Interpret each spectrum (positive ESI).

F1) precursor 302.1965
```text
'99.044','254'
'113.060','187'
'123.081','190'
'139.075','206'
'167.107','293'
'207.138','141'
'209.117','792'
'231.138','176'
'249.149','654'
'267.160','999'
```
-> Ion formula C15H28NO5+; adduct and structure open. Confidence 1.00. tR 5.3 min.
Peaks: m/z 267.160 C15H23O4+ (H2O + NH3 lost); m/z 249.149 C15H21O3+ (2 H2O + NH3 lost); m/z 231.138 C15H19O2+ (H9NO3 lost); m/z 209.117 C12H17O3+ (C3H11NO2 lost); m/z 207.138 C13H19O2+ (C2H9NO3 lost); m/z 167.107 C10H15O2+; m/z 139.075 C8H11O2+; m/z 123.081 C8H11O+; m/z 113.060 C6H9O2+; m/z 99.044 C5H7O2+

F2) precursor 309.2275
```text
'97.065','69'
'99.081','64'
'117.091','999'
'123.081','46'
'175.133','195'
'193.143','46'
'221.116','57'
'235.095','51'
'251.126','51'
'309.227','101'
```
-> C15H33O6+; most likely C15H32O6 as [M+H]+. No structure assigned. Class: Organooxygen compounds. Confidence 0.95. tR 5.3 min.
Peaks: m/z 309.227 precursor; m/z 193.143 C9H21O4+; m/z 175.133 C9H19O3+; m/z 123.081 C8H11O+; m/z 117.091 C6H13O2+; m/z 99.081 C6H11O+; m/z 97.065 C6H9O+
Structure candidates for C15H32O6 [M+H]+, most likely first: PPG (5), CC(O)COC(C)COC(C)COC(C)COC(C)CO 0.19; OCCCOCCCOCCCOCCCOCCCO 0.10; CC(O)COCC(C)OC(C)COCC(C)OC(C)CO 0.08; CC(O)COC(C)COCC(C)OCC(C)OCC(C)O 0.05; CC(O)COCC(C)OCC(C)OCC(C)OCC(C)O (in silico) 0.03; not listed 0.55

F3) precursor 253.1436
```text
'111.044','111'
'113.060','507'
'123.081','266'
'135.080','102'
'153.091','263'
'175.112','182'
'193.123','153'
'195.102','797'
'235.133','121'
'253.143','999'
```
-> Ion formula C14H21O4+; adduct and structure open. Confidence 0.99. tR 5.3 min.
Peaks: m/z 253.143 precursor; m/z 235.133 C14H19O3+ (H2O lost); m/z 195.102 C11H15O3+ (C3H6O lost); m/z 193.123 C12H17O2+ (C2H4O2 lost); m/z 175.112 C12H15O+ (C2H6O3 lost); m/z 153.091 C9H13O2+; m/z 135.080 C9H11O+; m/z 123.081 C8H11O+; m/z 113.060 C6H9O2+; m/z 111.044 C6H7O2+

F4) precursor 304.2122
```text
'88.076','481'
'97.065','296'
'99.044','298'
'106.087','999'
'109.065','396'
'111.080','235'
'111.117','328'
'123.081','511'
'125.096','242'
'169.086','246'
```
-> Ion formula C15H30NO5+; adduct and structure open. Confidence 0.98. tR 5.4 min.
Peaks: m/z 125.096 C8H13O+; m/z 123.081 C8H11O+; m/z 111.117 C8H15+; m/z 111.080 C7H11O+; m/z 109.065 C7H9O+; m/z 99.044 C5H7O2+; m/z 97.065 C6H9O+

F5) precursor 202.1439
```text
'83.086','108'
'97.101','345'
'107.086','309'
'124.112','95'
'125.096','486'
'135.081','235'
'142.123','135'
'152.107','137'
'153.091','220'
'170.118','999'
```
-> Ion formula C10H20NO3+; adduct and structure open. Class: Fatty Acyls. Confidence 1.00. tR 5.4 min.
Peaks: m/z 170.118 C9H16NO2+ (CH4O lost); m/z 153.091 C9H13O2+ (CH7NO lost); m/z 152.107 C9H14NO+ (CH6O2 lost); m/z 142.123 C8H16NO+ (C2H4O2 lost); m/z 135.081 C9H11O+ (CH9NO2 lost); m/z 125.096 C8H13O+ (C2H7NO2 lost); m/z 124.112 C8H14N+ (C2H6O3 lost); m/z 107.086 C8H11+ (C2H9NO3 lost); m/z 97.101 C7H13+; m/z 83.086 C6H11+

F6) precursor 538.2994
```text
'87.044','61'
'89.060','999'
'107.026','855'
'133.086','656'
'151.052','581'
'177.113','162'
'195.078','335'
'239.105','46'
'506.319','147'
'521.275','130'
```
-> C22H49ClNO11+; most likely C22H45ClO11 as [M+NH4]+. No structure assigned. Class: Organooxygen compounds. Confidence 0.96. tR 5.4 min.
Peaks: m/z 521.275 C22H46ClO11+ (NH3 lost); m/z 239.105 C10H20ClO4+; m/z 195.078 C8H16ClO3+; m/z 177.113 C8H17O4+; m/z 151.052 C6H12ClO2+; m/z 133.086 C6H13O3+; m/z 107.026 C4H8ClO+; m/z 89.060 C4H9O2+; m/z 87.044 C4H7O2+
Structure candidates for C22H45ClO11 [M+NH4]+, most likely first: OCCOCCOCCOCCOCCOCCOCCOCCOCCOCCOCCCl 0.46; not listed 0.54

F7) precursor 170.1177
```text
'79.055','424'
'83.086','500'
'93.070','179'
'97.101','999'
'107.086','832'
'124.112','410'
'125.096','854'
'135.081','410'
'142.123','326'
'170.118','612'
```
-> Ion formula C9H16NO2+; adduct and structure open. May be an in-source fragment. Confidence 1.00. tR 5.4 min.
Peaks: m/z 170.118 precursor; m/z 142.123 C8H16NO+ (CO lost); m/z 135.081 C9H11O+ (H2O + NH3 lost); m/z 125.096 C8H13O+ (CH3NO lost); m/z 124.112 C8H14N+ (CH2O2 lost); m/z 107.086 C8H11+ (CH5NO2 lost); m/z 97.101 C7H13+ (C2H3NO2 lost); m/z 93.070 C7H9+ (C2H7NO2 lost); m/z 83.086 C6H11+ (C3H5NO2 lost); m/z 79.055 C6H7+ (C3H9NO2 lost)

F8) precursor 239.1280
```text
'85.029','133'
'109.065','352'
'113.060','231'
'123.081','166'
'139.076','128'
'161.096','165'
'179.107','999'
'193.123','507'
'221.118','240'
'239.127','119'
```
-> C13H19O4+; most likely C13H18O4 as [M+H]+. No structure assigned. Confidence 0.87. tR 5.6 min.
Peaks: m/z 239.127 precursor; m/z 221.118 C13H17O3+ (H2O lost); m/z 193.123 C12H17O2+ (CH2O2 lost); m/z 179.107 C11H15O2+ (C2H4O2 lost); m/z 161.096 C11H13O+ (C2H6O3 lost); m/z 139.076 C8H11O2+; m/z 123.081 C8H11O+; m/z 113.060 C6H9O2+; m/z 109.065 C7H9O+; m/z 85.029 C4H5O2+

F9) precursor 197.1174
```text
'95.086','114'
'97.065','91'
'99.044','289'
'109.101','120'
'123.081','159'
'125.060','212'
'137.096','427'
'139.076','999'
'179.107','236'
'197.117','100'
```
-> Ion formula C11H17O3+; adduct and structure open. Confidence 1.00. tR 5.6 min.
Peaks: m/z 197.117 precursor; m/z 179.107 C11H15O2+ (H2O lost); m/z 139.076 C8H11O2+ (C3H6O lost); m/z 137.096 C9H13O+ (C2H4O2 lost); m/z 125.060 C7H9O2+ (C4H8O lost); m/z 123.081 C8H11O+ (C3H6O2 lost); m/z 109.101 C8H13+ (C3H4O3 lost); m/z 99.044 C5H7O2+ (C6H10O lost); m/z 97.065 C6H9O+; m/z 95.086 C7H11+

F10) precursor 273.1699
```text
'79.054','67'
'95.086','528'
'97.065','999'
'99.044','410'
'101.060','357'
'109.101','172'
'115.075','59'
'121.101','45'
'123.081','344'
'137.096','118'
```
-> C14H25O5+; most likely C14H24O5 as [M+H]+. No structure assigned. Confidence 0.85. tR 5.6 min.
Peaks: m/z 137.096 C9H13O+; m/z 123.081 C8H11O+; m/z 121.101 C9H13+; m/z 115.075 C6H11O2+; m/z 109.101 C8H13+; m/z 101.060 C5H9O2+; m/z 99.044 C5H7O2+; m/z 97.065 C6H9O+; m/z 95.086 C7H11+; m/z 79.054 C6H7+

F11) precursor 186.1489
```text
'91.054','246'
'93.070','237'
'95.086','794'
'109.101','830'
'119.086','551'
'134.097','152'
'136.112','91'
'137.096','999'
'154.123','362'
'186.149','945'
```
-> Ion formula C10H20NO2+; adduct and structure open. Confidence 1.00. tR 5.6 min.
Peaks: m/z 186.149 precursor; m/z 154.123 C9H16NO+ (CH4O lost); m/z 137.096 C9H13O+ (CH7NO lost); m/z 136.112 C9H14N+ (CH6O2 lost); m/z 134.097 C9H12N+ (CH8O2 lost); m/z 119.086 C9H11+ (CH9NO2 lost); m/z 109.101 C8H13+ (C2H7NO2 lost); m/z 95.086 C7H11+ (C3H9NO2 lost); m/z 93.070 C7H9+ (C3H11NO2 lost); m/z 91.054 C7H7+ (C3H13NO2 lost)

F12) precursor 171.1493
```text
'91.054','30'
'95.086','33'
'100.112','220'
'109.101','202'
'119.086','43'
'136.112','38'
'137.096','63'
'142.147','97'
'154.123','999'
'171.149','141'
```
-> C9H19N2O+; most likely C9H18N2O as [M+H]+. No structure assigned. Confidence 0.72. tR 5.7 min.
Peaks: m/z 171.149 precursor; m/z 154.123 C9H16NO+ (NH3 lost); m/z 109.101 C8H13+ (CH6N2O lost); m/z 100.112 C6H14N+ (C3H5NO lost)
Structure candidates for C9H18N2O [M+H]+, most likely first: 2-[1-(aminomethyl)cyclohexyl]acetamide, NCC1(CC(N)=O)CCCCC1 0.18; 7-(3-aminopropyl)azepan-2-one, NCCCC1CCCCC(=O)N1 0.03; not listed 0.79

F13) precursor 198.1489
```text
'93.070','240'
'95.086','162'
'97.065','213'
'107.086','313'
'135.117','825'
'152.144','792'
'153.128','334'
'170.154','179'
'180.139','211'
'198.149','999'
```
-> Ion formula C11H20NO2+; adduct and structure open. Confidence 1.00. tR 5.7 min.
Peaks: m/z 198.149 precursor; m/z 180.139 C11H18NO+ (H2O lost); m/z 170.154 C10H20NO+ (CO lost); m/z 153.128 C10H17O+ (CH3NO lost); m/z 152.144 C10H18N+ (CH2O2 lost); m/z 135.117 C10H15+ (CH5NO2 lost); m/z 107.086 C8H11+ (C3H9NO2 lost); m/z 97.065 C6H9O+; m/z 95.086 C7H11+; m/z 93.070 C7H9+

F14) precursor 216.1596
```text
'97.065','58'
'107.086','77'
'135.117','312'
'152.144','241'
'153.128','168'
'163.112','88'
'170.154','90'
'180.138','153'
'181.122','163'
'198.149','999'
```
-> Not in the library, but it fragments like a known compound (CCCC(C)CC(CN)CC(=O)O) offset by +27.9949 = +CO. Formula C11H21NO3, [M+H]+. Treat the relationship as a lead only. tR 5.7 min.
Peaks: m/z 198.149 C11H20NO2+ (H2O lost); m/z 181.122 C11H17O2+ (H2O + NH3 lost); m/z 180.138 C11H18NO+ (2 H2O lost); m/z 170.154 C10H20NO+ (CH2O2 lost); m/z 163.112 C11H15O+ (2 H2O + NH3 lost); m/z 153.128 C10H17O+ (CH5NO2 lost); m/z 152.144 C10H18N+ (CH2O2 + H2O lost); m/z 135.117 C10H15+ (CH7NO3 lost); m/z 107.086 C8H11+; m/z 97.065 C6H9O+

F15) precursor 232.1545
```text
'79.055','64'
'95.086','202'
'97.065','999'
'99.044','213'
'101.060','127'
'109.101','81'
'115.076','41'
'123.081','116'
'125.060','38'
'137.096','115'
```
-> Ion formula C11H22NO4+; adduct and structure open. Confidence 1.00. tR 5.8 min.
Peaks: m/z 137.096 C9H13O+ (C2H9NO3 lost); m/z 123.081 C8H11O+; m/z 115.076 C6H11O2+; m/z 109.101 C8H13+; m/z 101.060 C5H9O2+; m/z 99.044 C5H7O2+; m/z 97.065 C6H9O+; m/z 95.086 C7H11+; m/z 79.055 C6H7+

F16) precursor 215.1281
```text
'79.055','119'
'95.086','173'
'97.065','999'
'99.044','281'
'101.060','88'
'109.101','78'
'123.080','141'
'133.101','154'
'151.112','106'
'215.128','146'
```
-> Ion formula C11H19O4+; adduct and structure open. Confidence 1.00. tR 5.8 min.
Peaks: m/z 215.128 precursor; m/z 151.112 C10H15O+ (CH2O2 + H2O lost); m/z 133.101 C10H13+ (CH6O4 lost); m/z 123.080 C8H11O+ (C3H8O3 lost); m/z 109.101 C8H13+; m/z 101.060 C5H9O2+; m/z 99.044 C5H7O2+; m/z 97.065 C6H9O+; m/z 95.086 C7H11+; m/z 79.055 C6H7+

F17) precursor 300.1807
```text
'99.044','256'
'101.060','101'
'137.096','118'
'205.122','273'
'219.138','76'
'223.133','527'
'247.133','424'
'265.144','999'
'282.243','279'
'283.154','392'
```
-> C15H26NO5+; most likely C15H22O5 as [M+NH4]+. No structure assigned. Confidence 0.98. tR 5.9 min.
Peaks: m/z 283.154 C15H23O5+ (NH3 lost); m/z 265.144 C15H21O4+ (H2O + NH3 lost); m/z 247.133 C15H19O3+ (2 H2O + NH3 lost); m/z 223.133 C13H19O3+ (C2H7NO2 lost); m/z 219.138 C14H19O2+ (CH7NO3 lost); m/z 205.122 C13H17O2+ (C2H9NO3 lost); m/z 137.096 C9H13O+; m/z 101.060 C5H9O2+; m/z 99.044 C5H7O2+
Structure candidates for C15H22O5 [M+NH4]+, most likely first: 2,5,8,11,14-Pentadecanepentone, CC(=O)CCC(=O)CCC(=O)CCC(=O)CCC(C)=O 0.13; not listed 0.87

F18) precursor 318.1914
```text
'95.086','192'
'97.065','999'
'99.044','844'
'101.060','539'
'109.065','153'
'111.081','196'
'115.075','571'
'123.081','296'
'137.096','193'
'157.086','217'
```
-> Ion formula C15H28NO6+; adduct and structure open. Confidence 0.98. tR 6.1 min.
Peaks: m/z 157.086 C8H13O3+; m/z 137.096 C9H13O+; m/z 123.081 C8H11O+; m/z 115.075 C6H11O2+; m/z 111.081 C7H11O+; m/z 109.065 C7H9O+; m/z 101.060 C5H9O2+; m/z 99.044 C5H7O2+; m/z 97.065 C6H9O+; m/z 95.086 C7H11+

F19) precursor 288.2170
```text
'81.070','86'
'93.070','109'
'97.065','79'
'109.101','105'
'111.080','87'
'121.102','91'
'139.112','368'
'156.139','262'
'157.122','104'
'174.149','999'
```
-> Ion formula C15H30NO4+; adduct and structure open. Confidence 0.99. tR 6.2 min.
Peaks: m/z 174.149 C9H20NO2+; m/z 157.122 C9H17O2+; m/z 156.139 C9H18NO+; m/z 139.112 C9H15O+; m/z 121.102 C9H13+; m/z 111.080 C7H11O+; m/z 109.101 C8H13+; m/z 97.065 C6H9O+; m/z 93.070 C7H9+; m/z 81.070 C6H9+

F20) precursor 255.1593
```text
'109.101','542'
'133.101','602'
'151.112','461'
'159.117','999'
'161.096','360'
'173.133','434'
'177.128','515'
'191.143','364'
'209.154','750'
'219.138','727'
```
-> C14H23O4+; most likely C14H22O4 as [M+H]+. No structure assigned. Confidence 0.86. tR 6.2 min.
Peaks: m/z 219.138 C14H19O2+ (2 H2O lost); m/z 209.154 C13H21O2+ (CH2O2 lost); m/z 191.143 C13H19O+ (CH2O2 + H2O lost); m/z 177.128 C12H17O+ (C2H6O3 lost); m/z 173.133 C13H17+ (CH6O4 lost); m/z 161.096 C11H13O+ (C3H10O3 lost); m/z 159.117 C12H15+ (C2H8O4 lost); m/z 151.112 C10H15O+; m/z 133.101 C10H13+; m/z 109.101 C8H13+

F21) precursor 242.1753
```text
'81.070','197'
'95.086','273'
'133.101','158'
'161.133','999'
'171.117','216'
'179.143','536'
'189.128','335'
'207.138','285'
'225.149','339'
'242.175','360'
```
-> Ion formula C13H24NO3+; adduct and structure open. Confidence 0.99. tR 6.3 min.
Peaks: m/z 242.175 precursor; m/z 225.149 C13H21O3+ (NH3 lost); m/z 207.138 C13H19O2+ (H2O + NH3 lost); m/z 189.128 C13H17O+ (2 H2O + NH3 lost); m/z 179.143 C12H19O+ (CH5NO2 lost); m/z 171.117 C13H15+ (H9NO3 lost); m/z 161.133 C12H17+ (CH7NO3 lost); m/z 133.101 C10H13+; m/z 95.086 C7H11+; m/z 81.070 C6H9+

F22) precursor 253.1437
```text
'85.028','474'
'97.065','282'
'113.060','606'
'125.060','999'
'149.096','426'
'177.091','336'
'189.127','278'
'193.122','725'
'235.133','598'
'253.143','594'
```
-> Ion formula C14H21O4+; adduct and structure open. Confidence 1.00. tR 6.3 min.
Peaks: m/z 253.143 precursor; m/z 235.133 C14H19O3+ (H2O lost); m/z 193.122 C12H17O2+ (C2H4O2 lost); m/z 189.127 C13H17O+ (CH2O2 + H2O lost); m/z 177.091 C11H13O2+ (C3H8O2 lost); m/z 149.096 C10H13O+; m/z 125.060 C7H9O2+; m/z 113.060 C6H9O2+; m/z 97.065 C6H9O+; m/z 85.028 C4H5O2+

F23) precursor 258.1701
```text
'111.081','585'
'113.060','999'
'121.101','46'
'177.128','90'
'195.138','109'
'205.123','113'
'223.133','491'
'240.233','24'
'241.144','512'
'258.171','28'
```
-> Ion formula C13H24NO4+; adduct and structure open. Class: Lactones. Confidence 1.00. tR 6.4 min.
Peaks: m/z 258.171 precursor; m/z 241.144 C13H21O4+ (NH3 lost); m/z 223.133 C13H19O3+ (H2O + NH3 lost); m/z 205.123 C13H17O2+ (2 H2O + NH3 lost); m/z 195.138 C12H19O2+ (CH5NO2 lost); m/z 177.128 C12H17O+ (CH7NO3 lost); m/z 121.101 C9H13+; m/z 113.060 C6H9O2+; m/z 111.081 C7H11O+

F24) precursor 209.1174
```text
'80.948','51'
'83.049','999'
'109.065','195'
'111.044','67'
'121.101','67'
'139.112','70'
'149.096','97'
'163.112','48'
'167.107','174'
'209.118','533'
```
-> Ion formula C12H17O3+; adduct and structure open. Confidence 0.99. tR 6.5 min.
Peaks: m/z 209.118 precursor; m/z 167.107 C10H15O2+ (C2H2O lost); m/z 163.112 C11H15O+ (CH2O2 lost); m/z 149.096 C10H13O+ (C2H4O2 lost); m/z 139.112 C9H15O+ (C3H2O2 lost); m/z 121.101 C9H13+ (C3H4O3 lost); m/z 111.044 C6H7O2+ (C6H10O lost); m/z 109.065 C7H9O+; m/z 83.049 C5H7O+

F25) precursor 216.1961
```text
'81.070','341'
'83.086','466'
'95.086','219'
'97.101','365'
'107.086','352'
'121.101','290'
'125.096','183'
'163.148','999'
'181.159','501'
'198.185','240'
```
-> Ion formula C12H26NO2+; adduct and structure open. Confidence 1.00. tR 6.6 min.
Peaks: m/z 198.185 C12H24NO+ (H2O lost); m/z 181.159 C12H21O+ (H2O + NH3 lost); m/z 163.148 C12H19+ (2 H2O + NH3 lost); m/z 121.101 C9H13+ (C3H13NO2 lost); m/z 107.086 C8H11+; m/z 97.101 C7H13+; m/z 95.086 C7H11+; m/z 83.086 C6H11+; m/z 81.070 C6H9+

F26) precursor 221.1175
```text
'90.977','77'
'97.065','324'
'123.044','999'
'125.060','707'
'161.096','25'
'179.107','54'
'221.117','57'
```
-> Ion formula C13H17O3+; adduct and structure open. Confidence 1.00. tR 6.6 min.
Peaks: m/z 221.117 precursor; m/z 179.107 C11H15O2+ (C2H2O lost); m/z 125.060 C7H9O2+ (C6H8O lost); m/z 123.044 C7H7O2+ (C6H10O lost); m/z 97.065 C6H9O+

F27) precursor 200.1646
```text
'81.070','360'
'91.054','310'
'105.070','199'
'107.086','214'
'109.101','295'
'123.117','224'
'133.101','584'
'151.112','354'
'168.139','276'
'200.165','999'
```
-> Ion formula C11H22NO2+; adduct and structure open. Confidence 1.00. tR 6.6 min.
Peaks: m/z 200.165 precursor; m/z 168.139 C10H18NO+ (CH4O lost); m/z 151.112 C10H15O+ (CH7NO lost); m/z 133.101 C10H13+ (CH9NO2 lost); m/z 123.117 C9H15+ (C2H7NO2 lost); m/z 109.101 C8H13+ (C3H9NO2 lost); m/z 107.086 C8H11+ (C3H11NO2 lost); m/z 105.070 C8H9+ (C3H13NO2 lost); m/z 91.054 C7H7+; m/z 81.070 C6H9+

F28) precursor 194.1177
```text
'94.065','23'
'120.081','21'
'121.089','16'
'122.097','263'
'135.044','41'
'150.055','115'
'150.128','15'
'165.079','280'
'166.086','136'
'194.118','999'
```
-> C11H16NO2+; most likely C11H15NO2 as [M+H]+. No structure assigned. Class: Benzene and substituted derivatives. Confidence 0.99. tR 6.6 min.
Peaks: m/z 194.118 precursor; m/z 166.086 C9H12NO2+ (C2H4 lost); m/z 165.079 C9H11NO2+•; m/z 150.128 C10H16N+ (CO2 lost); m/z 150.055 C8H8NO2+ (C3H8 lost); m/z 135.044 C8H7O2+ (C3H9N lost); m/z 122.097 C8H12N+ (C3H4O2 lost); m/z 120.081 C8H10N+ (C3H6O2 lost); m/z 94.065 C6H8N+
Structure candidates for C11H15NO2 [M+H]+, most likely first: 3-(diethylamino)benzoic acid, CCN(CC)c1cccc(C(=O)O)c1 0.11; 4-(Diethylamino)benzoic acid, CCN(CC)c1ccc(C(=O)O)cc1 0.06; not listed 0.83

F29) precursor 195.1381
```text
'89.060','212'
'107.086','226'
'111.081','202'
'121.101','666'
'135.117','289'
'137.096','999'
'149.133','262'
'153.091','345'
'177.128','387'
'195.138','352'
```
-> Ion formula C12H19O2+; adduct and structure open. Confidence 1.00. tR 6.7 min.
Peaks: m/z 195.138 precursor; m/z 177.128 C12H17O+ (H2O lost); m/z 153.091 C9H13O2+ (C3H6 lost); m/z 149.133 C11H17+ (CH2O2 lost); m/z 137.096 C9H13O+ (C3H6O lost); m/z 135.117 C10H15+ (C2H4O2 lost); m/z 121.101 C9H13+ (C3H6O2 lost); m/z 111.081 C7H11O+ (C5H8O lost); m/z 107.086 C8H11+ (C4H8O2 lost)

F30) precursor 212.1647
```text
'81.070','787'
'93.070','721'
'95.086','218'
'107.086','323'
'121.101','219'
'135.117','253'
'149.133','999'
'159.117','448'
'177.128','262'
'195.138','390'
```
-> Ion formula C12H22NO2+; adduct and structure open. Confidence 1.00. tR 6.7 min.
Peaks: m/z 195.138 C12H19O2+ (NH3 lost); m/z 177.128 C12H17O+ (H2O + NH3 lost); m/z 159.117 C12H15+ (2 H2O + NH3 lost); m/z 149.133 C11H17+ (CH5NO2 lost); m/z 135.117 C10H15+ (C2H7NO2 lost); m/z 121.101 C9H13+ (C3H9NO2 lost); m/z 107.086 C8H11+; m/z 95.086 C7H11+; m/z 93.070 C7H9+; m/z 81.070 C6H9+

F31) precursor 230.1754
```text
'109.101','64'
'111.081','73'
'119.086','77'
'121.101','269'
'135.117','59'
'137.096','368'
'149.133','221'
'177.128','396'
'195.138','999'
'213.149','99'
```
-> C12H24NO3+; most likely C12H20O3 as [M+NH4]+. No structure assigned. Class: Lactones. Confidence 0.97. tR 6.7 min.
Peaks: m/z 213.149 C12H21O3+ (NH3 lost); m/z 195.138 C12H19O2+ (H2O + NH3 lost); m/z 177.128 C12H17O+ (2 H2O + NH3 lost); m/z 149.133 C11H17+ (CH7NO3 lost); m/z 137.096 C9H13O+ (C3H11NO2 lost); m/z 135.117 C10H15+ (C2H9NO3 lost); m/z 121.101 C9H13+; m/z 119.086 C9H11+; m/z 111.081 C7H11O+; m/z 109.101 C8H13+

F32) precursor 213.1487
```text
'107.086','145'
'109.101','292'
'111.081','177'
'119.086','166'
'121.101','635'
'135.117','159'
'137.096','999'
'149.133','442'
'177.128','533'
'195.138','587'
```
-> C12H21O3+; most likely C12H20O3 as [M+H]+. No structure assigned. Confidence 0.94. tR 6.7 min.
Peaks: m/z 195.138 C12H19O2+ (H2O lost); m/z 177.128 C12H17O+ (2 H2O lost); m/z 149.133 C11H17+ (CH2O2 + H2O lost); m/z 137.096 C9H13O+ (C3H8O2 lost); m/z 135.117 C10H15+ (C2H6O3 lost); m/z 121.101 C9H13+ (C3H8O3 lost); m/z 119.086 C9H11+ (C3H10O3 lost); m/z 111.081 C7H11O+; m/z 109.101 C8H13+; m/z 107.086 C8H11+

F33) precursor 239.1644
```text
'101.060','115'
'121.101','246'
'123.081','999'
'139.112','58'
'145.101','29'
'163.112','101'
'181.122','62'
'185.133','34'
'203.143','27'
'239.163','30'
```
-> Ion formula C14H23O3+; adduct and structure open. Confidence 0.97. tR 6.8 min.
Peaks: m/z 239.163 precursor; m/z 181.122 C11H17O2+ (C3H6O lost); m/z 163.112 C11H15O+ (C3H8O2 lost); m/z 139.112 C9H15O+; m/z 123.081 C8H11O+; m/z 121.101 C9H13+; m/z 101.060 C5H9O2+

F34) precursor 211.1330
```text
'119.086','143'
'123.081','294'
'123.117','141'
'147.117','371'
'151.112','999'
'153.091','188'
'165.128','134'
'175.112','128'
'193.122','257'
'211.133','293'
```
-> C12H19O3+; most likely C12H18O3 as [M+H]+. No structure assigned. Confidence 0.85. tR 6.8 min.
Peaks: m/z 211.133 precursor; m/z 193.122 C12H17O2+ (H2O lost); m/z 175.112 C12H15O+ (2 H2O lost); m/z 165.128 C11H17O+ (CH2O2 lost); m/z 153.091 C9H13O2+ (C3H6O lost); m/z 151.112 C10H15O+ (C2H4O2 lost); m/z 147.117 C11H15+ (CH2O2 + H2O lost); m/z 123.117 C9H15+ (C3H4O3 lost); m/z 123.081 C8H11O+ (C4H8O2 lost); m/z 119.086 C9H11+ (C3H8O3 lost)

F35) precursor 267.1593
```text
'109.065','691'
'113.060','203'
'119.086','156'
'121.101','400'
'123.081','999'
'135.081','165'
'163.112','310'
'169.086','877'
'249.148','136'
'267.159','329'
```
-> Ion formula C15H23O4+; adduct and structure open. Confidence 1.00. tR 6.9 min.
Peaks: m/z 267.159 precursor; m/z 249.148 C15H21O3+ (H2O lost); m/z 169.086 C9H13O3+ (C6H10O lost); m/z 163.112 C11H15O+; m/z 135.081 C9H11O+; m/z 123.081 C8H11O+; m/z 121.101 C9H13+; m/z 119.086 C9H11+; m/z 113.060 C6H9O2+; m/z 109.065 C7H9O+

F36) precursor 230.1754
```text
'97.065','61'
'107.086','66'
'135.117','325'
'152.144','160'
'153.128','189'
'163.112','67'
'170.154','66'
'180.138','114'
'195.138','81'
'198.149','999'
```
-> Ion formula C12H24NO3+; adduct and structure open. Confidence 1.00. tR 7.3 min.
Peaks: m/z 198.149 C11H20NO2+ (CH4O lost); m/z 195.138 C12H19O2+ (H2O + NH3 lost); m/z 180.138 C11H18NO+ (CH6O2 lost); m/z 170.154 C10H20NO+ (C2H4O2 lost); m/z 163.112 C11H15O+ (CH9NO2 lost); m/z 153.128 C10H17O+ (C2H7NO2 lost); m/z 152.144 C10H18N+ (C2H6O3 lost); m/z 135.117 C10H15+ (C2H9NO3 lost); m/z 107.086 C8H11+; m/z 97.065 C6H9O+

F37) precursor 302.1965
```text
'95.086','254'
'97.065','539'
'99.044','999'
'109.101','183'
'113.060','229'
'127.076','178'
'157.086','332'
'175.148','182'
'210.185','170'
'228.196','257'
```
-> Ion formula C15H28NO5+; adduct and structure open. Confidence 0.98. tR 7.5 min.
Peaks: m/z 228.196 C13H26NO2+ (C2H2O3 lost); m/z 210.185 C13H24NO+ (C2H4O4 lost); m/z 175.148 C13H19+; m/z 157.086 C8H13O3+; m/z 127.076 C7H11O2+; m/z 113.060 C6H9O2+; m/z 109.101 C8H13+; m/z 99.044 C5H7O2+; m/z 97.065 C6H9O+; m/z 95.086 C7H11+

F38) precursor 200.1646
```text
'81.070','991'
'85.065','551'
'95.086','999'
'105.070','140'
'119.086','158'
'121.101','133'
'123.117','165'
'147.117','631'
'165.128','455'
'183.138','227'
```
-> Ion formula C11H22NO2+; adduct and structure open. Confidence 0.96. tR 7.5 min.
Peaks: m/z 183.138 C11H19O2+ (NH3 lost); m/z 165.128 C11H17O+ (H2O + NH3 lost); m/z 147.117 C11H15+ (2 H2O + NH3 lost); m/z 123.117 C9H15+ (C2H7NO2 lost); m/z 121.101 C9H13+ (C2H9NO2 lost); m/z 119.086 C9H11+ (C2H11NO2 lost); m/z 105.070 C8H9+ (C3H13NO2 lost); m/z 95.086 C7H11+; m/z 85.065 C5H9O+; m/z 81.070 C6H9+

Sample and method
Source given for the study: Ocean Environmental Samples
Acquired on: Q Exactive
Method: Q Exactive LC-MS
Title: 220420 PlumesBlooms EnvMetabOrbi
Repository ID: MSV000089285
